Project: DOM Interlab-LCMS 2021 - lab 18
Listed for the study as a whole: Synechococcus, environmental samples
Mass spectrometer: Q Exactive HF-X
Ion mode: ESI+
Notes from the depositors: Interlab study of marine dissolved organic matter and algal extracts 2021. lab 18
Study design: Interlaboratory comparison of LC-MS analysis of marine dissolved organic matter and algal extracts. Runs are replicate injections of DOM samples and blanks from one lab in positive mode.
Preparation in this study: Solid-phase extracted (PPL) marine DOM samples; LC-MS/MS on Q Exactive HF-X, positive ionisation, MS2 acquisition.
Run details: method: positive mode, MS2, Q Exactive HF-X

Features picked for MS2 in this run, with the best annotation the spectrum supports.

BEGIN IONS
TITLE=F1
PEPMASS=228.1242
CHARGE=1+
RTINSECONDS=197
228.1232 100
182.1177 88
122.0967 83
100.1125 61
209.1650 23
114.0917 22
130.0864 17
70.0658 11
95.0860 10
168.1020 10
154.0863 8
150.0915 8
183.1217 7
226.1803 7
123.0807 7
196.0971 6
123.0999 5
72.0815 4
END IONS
C11H18NO4+; most likely C11H17NO4 as [M+H]+. No structure assigned. Confidence 0.98.
Assigned peaks: 228.1232 C11H18NO4+ (precursor); 196.0971 C10H14NO3+ (loss of CH4O); 182.1177 C10H16NO2+ (loss of CH2O2); 168.1020 C9H14NO2+ (loss of C2H4O2); 154.0863 C8H12NO2+ (loss of C3H6O2); 150.0915 C9H12NO+ (loss of C2H6O3); 130.0864 C6H12NO2+ (loss of C5H6O2); 123.0807 C8H11O+; 122.0967 C8H12N+; 114.0917 C6H12NO+; 100.1125 C6H14N+; 95.0860 C7H11+; 72.0815 C4H10N+; 70.0658 C4H8N+

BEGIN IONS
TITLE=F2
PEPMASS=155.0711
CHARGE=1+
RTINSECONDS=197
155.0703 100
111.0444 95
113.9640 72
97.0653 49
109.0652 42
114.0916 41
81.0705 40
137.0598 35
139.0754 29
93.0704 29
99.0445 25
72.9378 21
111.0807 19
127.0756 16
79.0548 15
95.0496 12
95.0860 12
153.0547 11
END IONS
Composition C8H11O3+; not identified further. Confidence 1.00.
Assigned peaks: 155.0703 C8H11O3+ (precursor); 137.0598 C8H9O2+ (loss of H2O); 127.0756 C7H11O2+ (loss of CO); 111.0807 C7H11O+ (loss of CO2); 111.0444 C6H7O2+ (loss of C2H4O); 109.0652 C7H9O+ (loss of CH2O2); 99.0445 C5H7O2+ (loss of C3H4O); 97.0653 C6H9O+ (loss of C2H2O2); 95.0496 C6H7O+ (loss of C2H4O2); 93.0704 C7H9+ (loss of CH2O3); 81.0705 C6H9+ (loss of C2H2O3); 79.0548 C6H7+ (loss of C2H4O3)

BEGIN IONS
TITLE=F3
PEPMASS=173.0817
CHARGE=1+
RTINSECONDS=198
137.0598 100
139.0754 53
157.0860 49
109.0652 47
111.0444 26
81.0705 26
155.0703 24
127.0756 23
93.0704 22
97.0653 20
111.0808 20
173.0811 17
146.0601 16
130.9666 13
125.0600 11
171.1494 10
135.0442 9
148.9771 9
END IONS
Composition C8H13O4+; not identified further. Confidence 1.00.
Assigned peaks: 173.0811 C8H13O4+ (precursor); 155.0703 C8H11O3+ (loss of H2O); 137.0598 C8H9O2+ (loss of 2 H2O); 127.0756 C7H11O2+ (loss of CH2O2); 125.0600 C7H9O2+ (loss of CH4O2); 111.0808 C7H11O+ (loss of CH2O3); 111.0444 C6H7O2+ (loss of C2H6O2); 109.0652 C7H9O+ (loss of CH2O2 + H2O); 97.0653 C6H9O+ (loss of C2H4O3); 93.0704 C7H9+ (loss of CH4O4); 81.0705 C6H9+ (loss of C2H4O4)

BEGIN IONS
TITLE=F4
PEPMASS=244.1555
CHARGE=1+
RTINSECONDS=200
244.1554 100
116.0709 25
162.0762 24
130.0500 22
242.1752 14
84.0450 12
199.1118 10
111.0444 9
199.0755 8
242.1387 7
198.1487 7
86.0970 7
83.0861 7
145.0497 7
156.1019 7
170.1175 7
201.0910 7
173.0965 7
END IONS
Composition C12H22NO4+; not identified further. Likely class: Carboxylic acids and derivatives. Confidence 1.00.
Assigned peaks: 244.1554 C12H22NO4+ (precursor); 198.1487 C11H20NO2+ (loss of CH2O2); 173.0965 C12H13O+ (loss of H9NO3); 170.1175 C9H16NO2+ (loss of C3H6O2); 162.0762 C6H12NO4+ (loss of C6H10); 156.1019 C8H14NO2+ (loss of C4H8O2); 145.0497 C6H9O4+ (loss of C6H13N); 130.0500 C5H8NO3+; 116.0709 C5H10NO2+; 111.0444 C6H7O2+; 86.0970 C5H12N+; 84.0450 C4H6NO+; 83.0861 C6H11+

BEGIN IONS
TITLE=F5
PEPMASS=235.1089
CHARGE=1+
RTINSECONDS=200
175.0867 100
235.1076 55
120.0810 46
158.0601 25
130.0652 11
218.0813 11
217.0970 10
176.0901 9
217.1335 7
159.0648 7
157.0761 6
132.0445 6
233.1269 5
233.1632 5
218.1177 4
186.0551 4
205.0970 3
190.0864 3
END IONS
Composition C12H15N2O3+; not identified further. Confidence 1.00.
Assigned peaks: 235.1076 C12H15N2O3+ (precursor); 218.0813 C12H12NO3+ (loss of NH3); 217.0970 C12H13N2O2+ (loss of H2O); 175.0867 C10H11N2O+ (loss of C2H4O2); 158.0601 C10H8NO+ (loss of C2H7NO2); 157.0761 C10H9N2+ (loss of C2H6O3); 132.0445 C8H6NO+; 130.0652 C9H8N+; 120.0810 C8H10N+

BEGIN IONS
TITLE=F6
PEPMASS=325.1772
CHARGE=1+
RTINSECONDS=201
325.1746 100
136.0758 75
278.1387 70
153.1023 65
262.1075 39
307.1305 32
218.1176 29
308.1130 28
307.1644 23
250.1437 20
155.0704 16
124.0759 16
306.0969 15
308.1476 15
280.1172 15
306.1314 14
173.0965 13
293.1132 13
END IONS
Composition C16H25N2O5+; not identified further. Confidence 0.98.
Assigned peaks: 325.1746 C16H25N2O5+ (precursor); 307.1644 C16H23N2O4+ (loss of H2O); 280.1172 C14H18NO5+ (loss of C2H7N); 278.1387 C15H20NO4+ (loss of CH5NO); 262.1075 C14H16NO4+ (loss of C2H9NO); 250.1437 C14H20NO3+ (loss of C2H5NO2); 218.1176 C13H16NO2+; 173.0965 C12H13O+; 155.0704 C8H11O3+; 153.1023 C8H13N2O+; 136.0758 C8H10NO+; 124.0759 C7H10NO+

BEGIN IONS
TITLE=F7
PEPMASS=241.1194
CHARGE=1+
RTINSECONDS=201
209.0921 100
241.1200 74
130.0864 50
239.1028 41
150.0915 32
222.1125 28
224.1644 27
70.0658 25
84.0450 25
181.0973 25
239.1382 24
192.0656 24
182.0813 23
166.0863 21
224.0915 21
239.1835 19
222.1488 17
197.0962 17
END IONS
Composition C11H17N2O4+; not identified further. Confidence 0.98.
Assigned peaks: 241.1200 C11H17N2O4+ (precursor); 224.0915 C11H14NO4+ (loss of NH3); 209.0921 C10H13N2O3+ (loss of CH4O); 192.0656 C10H10NO3+ (loss of CH7NO); 182.0813 C9H12NO3+ (loss of C2H5NO); 181.0973 C9H13N2O2+ (loss of C2H4O2); 166.0863 C9H12NO2+ (loss of C2H5NO2); 150.0915 C9H12NO+ (loss of C2H5NO3); 130.0864 C6H12NO2+; 84.0450 C4H6NO+; 70.0658 C4H8N+

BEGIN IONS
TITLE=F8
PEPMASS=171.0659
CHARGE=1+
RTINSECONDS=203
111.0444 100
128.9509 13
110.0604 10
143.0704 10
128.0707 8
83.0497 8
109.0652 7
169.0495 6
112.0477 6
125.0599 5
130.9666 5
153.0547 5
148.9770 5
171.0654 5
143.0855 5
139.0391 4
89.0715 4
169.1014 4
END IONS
C8H11O4+; most likely C8H10O4 as [M+H]+. No structure assigned. Confidence 0.97.
Assigned peaks: 171.0654 C8H11O4+ (precursor); 153.0547 C8H9O3+ (loss of H2O); 143.0704 C7H11O3+ (loss of CO); 139.0391 C7H7O3+ (loss of CH4O); 125.0599 C7H9O2+ (loss of CH2O2); 111.0444 C6H7O2+ (loss of C2H4O2); 109.0652 C7H9O+ (loss of CH2O3); 83.0497 C5H7O+ (loss of C3H4O3)

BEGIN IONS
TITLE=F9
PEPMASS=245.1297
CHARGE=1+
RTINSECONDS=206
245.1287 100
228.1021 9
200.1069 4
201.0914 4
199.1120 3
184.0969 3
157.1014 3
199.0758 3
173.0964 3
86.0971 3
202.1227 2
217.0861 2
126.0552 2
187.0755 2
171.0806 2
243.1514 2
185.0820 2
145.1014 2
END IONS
Composition C14H17N2O2+; not identified further. Confidence 0.99.
Assigned peaks: 245.1287 C14H17N2O2+ (precursor); 228.1021 C14H14NO2+ (loss of NH3); 202.1227 C13H16NO+ (loss of HNCO); 201.0914 C13H13O2+ (loss of CH4N2); 200.1069 C13H14NO+ (loss of CH3NO); 199.0758 C13H11O2+ (loss of CH6N2); 187.0755 C12H11O2+ (loss of C2H6N2); 173.0964 C12H13O+ (loss of C2H4N2O); 171.0806 C12H11O+ (loss of C2H6N2O); 157.1014 C12H13+ (loss of C2H4N2O2); 145.1014 C11H13+; 126.0552 C6H8NO2+; 86.0971 C5H12N+

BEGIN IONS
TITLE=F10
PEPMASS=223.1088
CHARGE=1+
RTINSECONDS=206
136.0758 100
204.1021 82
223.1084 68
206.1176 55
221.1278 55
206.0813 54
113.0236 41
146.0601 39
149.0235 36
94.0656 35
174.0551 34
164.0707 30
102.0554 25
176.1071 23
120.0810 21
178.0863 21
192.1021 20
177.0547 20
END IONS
C11H15N2O3+; most likely C11H14N2O3 as [M+H]+. No structure assigned. Confidence 0.96.
Assigned peaks: 223.1084 C11H15N2O3+ (precursor); 206.0813 C11H12NO3+ (loss of NH3); 178.0863 C10H12NO2+ (loss of CH3NO); 177.0547 C10H9O3+ (loss of CH6N2); 174.0551 C10H8NO2+ (loss of CH7NO); 164.0707 C9H10NO2+ (loss of C2H5NO); 149.0235 C8H5O3+ (loss of C3H10N2); 146.0601 C9H8NO+ (loss of C2H7NO2); 136.0758 C8H10NO+ (loss of C3H5NO2); 120.0810 C8H10N+; 113.0236 C5H5O3+; 102.0554 C4H8NO2+; 94.0656 C6H8N+

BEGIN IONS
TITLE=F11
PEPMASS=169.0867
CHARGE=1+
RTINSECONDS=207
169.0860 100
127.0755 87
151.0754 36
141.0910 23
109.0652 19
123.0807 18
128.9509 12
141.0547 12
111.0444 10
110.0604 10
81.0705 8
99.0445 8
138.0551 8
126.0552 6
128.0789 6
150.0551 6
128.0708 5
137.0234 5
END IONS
Composition C9H13O3+; not identified further. Confidence 1.00.
Assigned peaks: 169.0860 C9H13O3+ (precursor); 151.0754 C9H11O2+ (loss of H2O); 141.0910 C8H13O2+ (loss of CO); 141.0547 C7H9O3+ (loss of C2H4); 127.0755 C7H11O2+ (loss of C2H2O); 123.0807 C8H11O+ (loss of CH2O2); 111.0444 C6H7O2+ (loss of C3H6O); 109.0652 C7H9O+ (loss of C2H4O2); 99.0445 C5H7O2+ (loss of C4H6O); 81.0705 C6H9+ (loss of C3H4O3)

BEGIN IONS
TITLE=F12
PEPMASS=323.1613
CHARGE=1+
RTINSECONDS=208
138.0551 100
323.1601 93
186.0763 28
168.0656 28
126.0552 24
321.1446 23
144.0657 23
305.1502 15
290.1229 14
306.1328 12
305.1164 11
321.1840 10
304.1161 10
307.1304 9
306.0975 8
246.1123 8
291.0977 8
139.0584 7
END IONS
Composition C16H23N2O5+; not identified further. Confidence 0.96.
Assigned peaks: 323.1601 C16H23N2O5+ (precursor); 307.1304 C15H19N2O5+ (loss of CH4); 306.1328 C16H20NO5+ (loss of NH3); 305.1502 C16H21N2O4+ (loss of H2O); 246.1123 C14H16NO3+ (loss of C2H7NO2); 186.0763 C8H12NO4+; 168.0656 C8H10NO3+; 144.0657 C6H10NO3+; 138.0551 C7H8NO2+; 126.0552 C6H8NO2+

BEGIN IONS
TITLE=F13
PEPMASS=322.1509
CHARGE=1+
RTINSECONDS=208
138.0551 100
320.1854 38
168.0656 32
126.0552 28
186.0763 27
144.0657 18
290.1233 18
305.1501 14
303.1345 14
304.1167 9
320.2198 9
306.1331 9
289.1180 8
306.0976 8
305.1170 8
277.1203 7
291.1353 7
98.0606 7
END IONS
C13H24NO8+; most likely C13H23NO8 as [M+H]+. No structure assigned. Likely class: Organooxygen compounds. Confidence 0.94.
Assigned peaks: 290.1233 C12H20NO7+ (loss of CH4O); 186.0763 C8H12NO4+; 168.0656 C8H10NO3+; 144.0657 C6H10NO3+; 138.0551 C7H8NO2+; 126.0552 C6H8NO2+; 98.0606 C5H8NO+

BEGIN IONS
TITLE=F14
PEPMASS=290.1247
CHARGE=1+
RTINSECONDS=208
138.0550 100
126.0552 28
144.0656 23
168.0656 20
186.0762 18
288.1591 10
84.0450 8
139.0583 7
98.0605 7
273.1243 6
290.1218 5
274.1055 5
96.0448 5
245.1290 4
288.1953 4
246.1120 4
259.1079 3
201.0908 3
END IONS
Composition C12H20NO7+; not identified further. Confidence 1.00.
Assigned peaks: 290.1218 C12H20NO7+ (precursor); 186.0762 C8H12NO4+; 168.0656 C8H10NO3+; 144.0656 C6H10NO3+; 138.0550 C7H8NO2+; 126.0552 C6H8NO2+; 98.0605 C5H8NO+; 96.0448 C5H6NO+; 84.0450 C4H6NO+
Candidates for C12H19NO7 [M+H]+, with the chance of each: C=C(C)C(=O)OC1OC(CO)C(O)C(O)C1NC(C)=O: 0.13; CC(=O)N(C(=O)C1CC1)C1C(O)OC(CO)C(O)C1O (in silico): 0.04; C=C(C)C(=O)OCC1OC(O)C(NC(C)=O)C(O)C1O: 0.03; none of these: 0.80

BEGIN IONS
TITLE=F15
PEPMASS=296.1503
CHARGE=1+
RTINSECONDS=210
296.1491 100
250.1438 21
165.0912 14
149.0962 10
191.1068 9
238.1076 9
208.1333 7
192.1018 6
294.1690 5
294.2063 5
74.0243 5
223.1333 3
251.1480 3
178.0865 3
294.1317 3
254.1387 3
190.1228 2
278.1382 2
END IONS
C15H22NO5+; most likely C15H21NO5 as [M+H]+. No structure assigned. Confidence 0.87.
Assigned peaks: 296.1491 C15H22NO5+ (precursor); 278.1382 C15H20NO4+ (loss of H2O); 254.1387 C13H20NO4+ (loss of C2H2O); 250.1438 C14H20NO3+ (loss of CH2O2); 238.1076 C12H16NO4+ (loss of C3H6O); 223.1333 C13H19O3+ (loss of C2H3NO2); 208.1333 C12H18NO2+ (loss of C3H4O3); 192.1018 C11H14NO2+; 191.1068 C12H15O2+; 190.1228 C12H16NO+; 178.0865 C10H12NO2+; 165.0912 C10H13O2+; 149.0962 C10H13O+; 74.0243 C2H4NO2+

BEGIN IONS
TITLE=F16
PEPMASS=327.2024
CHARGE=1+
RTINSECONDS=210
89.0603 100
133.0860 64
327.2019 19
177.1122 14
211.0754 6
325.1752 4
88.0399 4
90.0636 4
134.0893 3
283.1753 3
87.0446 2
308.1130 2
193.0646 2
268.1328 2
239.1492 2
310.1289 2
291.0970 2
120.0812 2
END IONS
Best structure, with high confidence: heptaethylene glycol, OCCOCCOCCOCCOCCOCCOCCO (C14H30O8, [M+H]+). Likely class: Organooxygen compounds. Confidence 0.93.
Assigned peaks: 327.2019 C14H31O8+ (precursor); 177.1122 C8H17O4+ from *CCOCCOCCOCCO; 133.0860 C6H13O3+ from *CCOCCOCCO; 89.0603 C4H9O2+ from *CCOCCO
Candidates for C14H30O8 [M+H]+, with the chance of each: heptaethylene glycol, OCCOCCOCCOCCOCCOCCOCCO: 0.93; none of these: 0.07

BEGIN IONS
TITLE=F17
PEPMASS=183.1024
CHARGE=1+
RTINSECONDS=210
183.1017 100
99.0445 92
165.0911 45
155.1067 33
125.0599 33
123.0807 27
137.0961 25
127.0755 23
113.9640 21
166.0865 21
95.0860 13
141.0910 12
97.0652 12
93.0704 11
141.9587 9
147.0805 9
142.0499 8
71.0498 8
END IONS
Composition C10H15O3+; not identified further. Confidence 1.00.
Assigned peaks: 183.1017 C10H15O3+ (precursor); 165.0911 C10H13O2+ (loss of H2O); 155.1067 C9H15O2+ (loss of CO); 147.0805 C10H11O+ (loss of 2 H2O); 141.0910 C8H13O2+ (loss of C2H2O); 137.0961 C9H13O+ (loss of CH2O2); 127.0755 C7H11O2+ (loss of C3H4O); 125.0599 C7H9O2+ (loss of C3H6O); 123.0807 C8H11O+ (loss of C2H4O2); 99.0445 C5H7O2+ (loss of C5H8O); 97.0652 C6H9O+ (loss of C4H6O2); 95.0860 C7H11+ (loss of C3H4O3); 93.0704 C7H9+ (loss of C3H6O3); 71.0498 C4H7O+

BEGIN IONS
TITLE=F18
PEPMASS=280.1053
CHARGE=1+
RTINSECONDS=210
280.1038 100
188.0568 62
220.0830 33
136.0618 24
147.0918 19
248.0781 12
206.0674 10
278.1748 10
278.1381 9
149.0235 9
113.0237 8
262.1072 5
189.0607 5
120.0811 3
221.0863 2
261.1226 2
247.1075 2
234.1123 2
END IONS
C11H14N5O4+; most likely C11H13N5O4 as [M+H]+. No structure assigned. Likely class: Carboxylic acids and derivatives. Confidence 0.97.
Assigned peaks: 280.1038 C11H14N5O4+ (precursor); 248.0781 C10H10N5O3+ (loss of CH4O); 220.0830 C9H10N5O2+ (loss of C2H4O2); 206.0674 C8H8N5O2+ (loss of C3H6O2); 188.0568 C8H6N5O+ (loss of C3H8O3); 149.0235 C8H5O3+; 147.0918 C9H11N2+; 136.0618 C5H6N5+; 120.0811 C8H10N+; 113.0237 C5H5O3+

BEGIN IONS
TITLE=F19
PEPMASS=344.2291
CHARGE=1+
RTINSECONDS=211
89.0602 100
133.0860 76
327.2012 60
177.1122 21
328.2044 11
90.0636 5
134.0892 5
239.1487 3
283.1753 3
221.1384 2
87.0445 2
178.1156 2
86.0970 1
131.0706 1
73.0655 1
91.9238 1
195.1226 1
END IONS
Best structure, with high confidence: heptaethylene glycol, OCCOCCOCCOCCOCCOCCOCCO (C14H30O8, [M+NH4]+). Likely class: Organooxygen compounds. Confidence 0.96.
Assigned peaks: 327.2012 C14H31O8+ (loss of NH3); 177.1122 C8H17O4+ from *CCOCCOCCOCCO; 133.0860 C6H13O3+ from *CCOCCOCCO; 89.0602 C4H9O2+ from *CCOCCO
Candidates for C14H30O8 [M+NH4]+, with the chance of each: heptaethylene glycol, OCCOCCOCCOCCOCCOCCOCCO: 0.96; none of these: 0.04

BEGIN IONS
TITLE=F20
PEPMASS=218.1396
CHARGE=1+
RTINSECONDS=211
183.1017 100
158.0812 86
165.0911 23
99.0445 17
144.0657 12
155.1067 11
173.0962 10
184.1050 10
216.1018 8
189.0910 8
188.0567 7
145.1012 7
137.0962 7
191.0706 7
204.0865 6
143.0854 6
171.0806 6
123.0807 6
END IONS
Composition C10H20NO4+; not identified further. Confidence 1.00.
Assigned peaks: 183.1017 C10H15O3+ (loss of H2O + NH3); 165.0911 C10H13O2+ (loss of 2 H2O + NH3); 158.0812 C7H12NO3+ (loss of C3H8O); 155.1067 C9H15O2+ (loss of CH5NO2); 137.0962 C9H13O+ (loss of CH7NO3); 123.0807 C8H11O+ (loss of C2H9NO3); 99.0445 C5H7O2+

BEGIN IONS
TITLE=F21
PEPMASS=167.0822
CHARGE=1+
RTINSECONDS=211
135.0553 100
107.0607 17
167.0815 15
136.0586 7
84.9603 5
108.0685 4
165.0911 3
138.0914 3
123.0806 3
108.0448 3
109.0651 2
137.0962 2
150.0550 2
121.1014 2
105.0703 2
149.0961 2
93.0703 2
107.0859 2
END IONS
C8H11N2O2+; most likely C8H10N2O2 as [M+H]+. No structure assigned. Confidence 0.98.
Assigned peaks: 167.0815 C8H11N2O2+ (precursor); 135.0553 C7H7N2O+ (loss of CH4O); 107.0607 C6H7N2+ (loss of C2H4O2)

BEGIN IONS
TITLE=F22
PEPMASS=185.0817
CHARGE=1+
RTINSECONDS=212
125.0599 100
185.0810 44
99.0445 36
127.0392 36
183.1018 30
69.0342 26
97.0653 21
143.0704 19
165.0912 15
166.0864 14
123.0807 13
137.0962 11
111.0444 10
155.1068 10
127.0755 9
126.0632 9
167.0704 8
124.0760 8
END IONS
C9H13O4+; most likely C9H12O4 as [M+H]+. No structure assigned. Confidence 0.90.
Assigned peaks: 185.0810 C9H13O4+ (precursor); 167.0704 C9H11O3+ (loss of H2O); 143.0704 C7H11O3+ (loss of C2H2O); 127.0755 C7H11O2+ (loss of C2H2O2); 127.0392 C6H7O3+ (loss of C3H6O); 125.0599 C7H9O2+ (loss of C2H4O2); 123.0807 C8H11O+ (loss of CH2O3); 111.0444 C6H7O2+ (loss of C3H6O2); 99.0445 C5H7O2+ (loss of C4H6O2); 97.0653 C6H9O+ (loss of C3H4O3); 69.0342 C4H5O+

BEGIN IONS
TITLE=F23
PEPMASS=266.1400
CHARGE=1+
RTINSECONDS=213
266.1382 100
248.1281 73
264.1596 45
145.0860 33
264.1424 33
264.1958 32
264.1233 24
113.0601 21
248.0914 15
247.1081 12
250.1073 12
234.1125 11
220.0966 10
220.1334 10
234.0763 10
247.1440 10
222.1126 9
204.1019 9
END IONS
Composition C14H20NO4+; not identified further. Confidence 1.00.
Assigned peaks: 266.1382 C14H20NO4+ (precursor); 250.1073 C13H16NO4+ (loss of CH4); 248.1281 C14H18NO3+ (loss of H2O); 234.1125 C13H16NO3+ (loss of CH4O); 222.1126 C12H16NO3+ (loss of C2H4O); 220.1334 C13H18NO2+ (loss of CH2O2); 220.0966 C12H14NO3+ (loss of C2H6O); 204.1019 C12H14NO2+ (loss of C2H6O2); 145.0860 C7H13O3+; 113.0601 C6H9O2+

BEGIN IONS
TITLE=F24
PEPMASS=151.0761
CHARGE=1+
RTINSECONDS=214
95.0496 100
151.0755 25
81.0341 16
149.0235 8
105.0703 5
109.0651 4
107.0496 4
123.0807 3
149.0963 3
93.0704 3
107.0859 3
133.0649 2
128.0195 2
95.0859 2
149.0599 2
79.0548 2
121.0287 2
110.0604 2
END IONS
Composition C9H11O2+; not identified further. Confidence 1.00.
Assigned peaks: 151.0755 C9H11O2+ (precursor); 109.0651 C7H9O+ (loss of C2H2O); 107.0496 C7H7O+ (loss of C2H4O); 105.0703 C8H9+ (loss of CH2O2); 95.0496 C6H7O+ (loss of C3H4O); 81.0341 C5H5O+ (loss of C4H6O)

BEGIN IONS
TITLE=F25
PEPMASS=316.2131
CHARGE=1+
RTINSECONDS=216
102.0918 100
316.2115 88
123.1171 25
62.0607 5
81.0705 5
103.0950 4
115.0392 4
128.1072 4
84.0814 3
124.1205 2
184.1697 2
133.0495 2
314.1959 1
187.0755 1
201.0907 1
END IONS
C16H30NO5+; most likely C16H29NO5 as [M+H]+. No structure assigned. Confidence 0.92.
Assigned peaks: 316.2115 C16H30NO5+ (precursor); 123.1171 C9H15+; 102.0918 C5H12NO+; 81.0705 C6H9+; 62.0607 C2H8NO+
Candidates for C16H29NO5 [M+H]+, with the chance of each: COC(=O)CCC(=O)OCCN1C(C)(C)CC(O)CC1(C)C: 0.11; CC1(C)CC(OC(=O)CCCC(=O)O)CC(C)(C)N1CCO (in silico): 0.03; COC(=O)CCC(=O)OC1CC(C)(C)N(CCO)C(C)(C)C1 (in silico): 0.03; none of these: 0.83

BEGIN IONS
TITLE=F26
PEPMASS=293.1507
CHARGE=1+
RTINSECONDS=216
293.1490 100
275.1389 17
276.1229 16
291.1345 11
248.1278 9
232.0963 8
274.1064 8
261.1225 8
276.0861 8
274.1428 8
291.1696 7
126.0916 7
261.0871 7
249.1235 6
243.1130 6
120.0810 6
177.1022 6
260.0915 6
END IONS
C15H21N2O4+; most likely C15H20N2O4 as [M+H]+. No structure assigned. Confidence 0.79.
Assigned peaks: 293.1490 C15H21N2O4+ (precursor); 276.1229 C15H18NO4+ (loss of NH3); 275.1389 C15H19N2O3+ (loss of H2O); 261.1225 C14H17N2O3+ (loss of CH4O); 249.1235 C13H17N2O3+ (loss of C2H4O); 248.1278 C14H18NO3+ (loss of CH3NO); 243.1130 C14H15N2O2+ (loss of CH6O2); 232.0963 C13H14NO3+ (loss of C2H7NO); 177.1022 C10H13N2O+; 126.0916 C7H12NO+; 120.0810 C8H10N+

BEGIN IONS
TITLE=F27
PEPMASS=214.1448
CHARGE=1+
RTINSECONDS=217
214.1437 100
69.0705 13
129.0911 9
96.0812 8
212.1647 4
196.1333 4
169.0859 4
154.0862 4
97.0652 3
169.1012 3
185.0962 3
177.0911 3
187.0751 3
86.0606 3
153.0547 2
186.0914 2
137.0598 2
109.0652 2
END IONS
Composition C11H20NO3+; not identified further. Confidence 1.00.
Assigned peaks: 214.1437 C11H20NO3+ (precursor); 196.1333 C11H18NO2+ (loss of H2O); 169.0859 C9H13O3+ (loss of C2H7N); 154.0862 C8H12NO2+ (loss of C3H8O); 137.0598 C8H9O2+ (loss of C3H11NO); 129.0911 C7H13O2+ (loss of C4H7NO); 109.0652 C7H9O+; 97.0652 C6H9O+; 96.0812 C6H10N+; 86.0606 C4H8NO+; 69.0705 C5H9+

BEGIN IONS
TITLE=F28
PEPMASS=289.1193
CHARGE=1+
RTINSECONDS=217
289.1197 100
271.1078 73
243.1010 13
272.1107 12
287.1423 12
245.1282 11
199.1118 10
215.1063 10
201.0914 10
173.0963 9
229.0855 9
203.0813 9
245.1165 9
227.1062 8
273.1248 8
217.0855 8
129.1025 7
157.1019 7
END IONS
Ion formula probably C15H17N2O4+. Confidence 0.87.
Assigned peaks: 289.1197 C15H17N2O4+ (precursor); 271.1078 C15H15N2O3+ (loss of H2O); 245.1282 C14H17N2O2+ (loss of CO2); 229.0855 C14H13O3+ (loss of CH4N2O); 217.0855 C13H13O3+ (loss of C2H4N2O); 215.1063 C14H15O2+ (loss of CH2N2O2); 203.0813 C11H11N2O2+ (loss of C4H6O2); 201.0914 C13H13O2+ (loss of C2H4N2O2); 199.1118 C14H15O+ (loss of CH2N2O3); 173.0963 C12H13O+; 157.1019 C12H13+

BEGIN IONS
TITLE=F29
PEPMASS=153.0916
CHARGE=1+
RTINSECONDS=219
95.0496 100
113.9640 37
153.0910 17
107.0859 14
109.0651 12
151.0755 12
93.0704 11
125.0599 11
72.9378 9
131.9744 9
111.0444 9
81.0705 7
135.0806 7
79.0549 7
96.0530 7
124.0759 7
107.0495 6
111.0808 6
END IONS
Composition C9H13O2+; not identified further. Confidence 1.00.
Assigned peaks: 153.0910 C9H13O2+ (precursor); 135.0806 C9H11O+ (loss of H2O); 125.0599 C7H9O2+ (loss of C2H4); 111.0808 C7H11O+ (loss of C2H2O); 111.0444 C6H7O2+ (loss of C3H6); 109.0651 C7H9O+ (loss of C2H4O); 107.0859 C8H11+ (loss of CH2O2); 107.0495 C7H7O+ (loss of C2H6O); 95.0496 C6H7O+ (loss of C3H6O); 93.0704 C7H9+ (loss of C2H4O2); 81.0705 C6H9+ (loss of C3H4O2); 79.0549 C6H7+ (loss of C3H6O2)
